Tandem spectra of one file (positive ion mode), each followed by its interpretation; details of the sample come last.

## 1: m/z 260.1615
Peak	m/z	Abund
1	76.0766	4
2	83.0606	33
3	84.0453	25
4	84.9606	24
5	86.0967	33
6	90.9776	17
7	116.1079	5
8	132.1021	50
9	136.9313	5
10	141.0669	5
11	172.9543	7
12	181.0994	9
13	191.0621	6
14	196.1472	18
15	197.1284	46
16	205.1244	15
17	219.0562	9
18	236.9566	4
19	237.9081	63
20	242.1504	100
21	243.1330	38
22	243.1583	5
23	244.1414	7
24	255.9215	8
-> Ion C11H22N3O4+, likely [M+H]+ of C11H21N3O4; structure open. (p = 0.99). RT 39 s.
Peaks:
m/z 243.1330 C11H19N2O4+ (loss of NH3)
m/z 242.1504 C11H20N3O3+ (loss of H2O)
m/z 197.1284 C10H17N2O2+ (loss of CH5NO2)
m/z 141.0669 C6H9N2O2+
m/z 132.1021 C6H14NO2+
m/z 116.1079 C6H14NO+
m/z 86.0967 C5H12N+
m/z 84.0453 C4H6NO+
m/z 83.0606 C4H7N2+
m/z 76.0766 C3H10NO+

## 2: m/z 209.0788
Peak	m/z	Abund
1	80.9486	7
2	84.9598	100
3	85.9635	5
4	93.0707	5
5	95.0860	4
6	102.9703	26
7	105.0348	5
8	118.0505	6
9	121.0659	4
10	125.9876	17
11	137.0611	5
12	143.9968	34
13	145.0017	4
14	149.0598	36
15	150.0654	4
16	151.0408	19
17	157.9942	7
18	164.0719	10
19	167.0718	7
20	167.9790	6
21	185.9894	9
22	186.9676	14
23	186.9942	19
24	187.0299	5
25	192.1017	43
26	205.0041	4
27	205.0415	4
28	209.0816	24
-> Unknown. RT 47 s.

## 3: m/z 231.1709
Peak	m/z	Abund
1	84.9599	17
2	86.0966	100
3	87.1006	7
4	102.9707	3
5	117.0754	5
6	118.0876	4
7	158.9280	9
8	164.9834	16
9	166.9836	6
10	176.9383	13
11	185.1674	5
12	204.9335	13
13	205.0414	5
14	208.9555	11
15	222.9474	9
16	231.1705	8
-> Ion C11H23N2O3+, likely [M+H]+ of C11H22N2O3; structure open. Likely class: Carboxylic acids and derivatives. (p = 0.94). RT 54 s.
Peaks:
m/z 231.1705 C11H23N2O3+ precursor
m/z 86.0966 C5H12N+

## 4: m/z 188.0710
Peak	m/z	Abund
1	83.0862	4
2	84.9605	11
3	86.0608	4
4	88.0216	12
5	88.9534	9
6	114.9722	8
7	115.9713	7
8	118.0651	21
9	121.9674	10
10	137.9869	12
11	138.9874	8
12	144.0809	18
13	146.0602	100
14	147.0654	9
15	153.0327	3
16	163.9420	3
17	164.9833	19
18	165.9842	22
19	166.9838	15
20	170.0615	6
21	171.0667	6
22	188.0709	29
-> The ion is C11H10NO2+. (p = 1.00). RT 61 s.
Peaks:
m/z 188.0709 C11H10NO2+ precursor
m/z 146.0602 C9H8NO+ (loss of C2H2O)
m/z 144.0809 C10H10N+ (loss of CO2)
m/z 118.0651 C8H8N+ (loss of C3H2O2)

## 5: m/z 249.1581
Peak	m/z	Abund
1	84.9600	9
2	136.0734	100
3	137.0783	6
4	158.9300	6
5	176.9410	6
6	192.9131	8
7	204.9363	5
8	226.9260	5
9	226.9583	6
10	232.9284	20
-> The ion is C12H22N2NaO2+. (p = 0.98). RT 62 s.
Peaks:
m/z 136.0734 C6H11NNaO+

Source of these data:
Organism or sample type: Zea mays
Mass spectrometer: Q-Exactive
Preparation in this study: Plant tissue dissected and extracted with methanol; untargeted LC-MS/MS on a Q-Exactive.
Run details: material: corn plant tissue; extract: methanol; treatment: untreated control
Project: Corn-Bacillus Interaction V
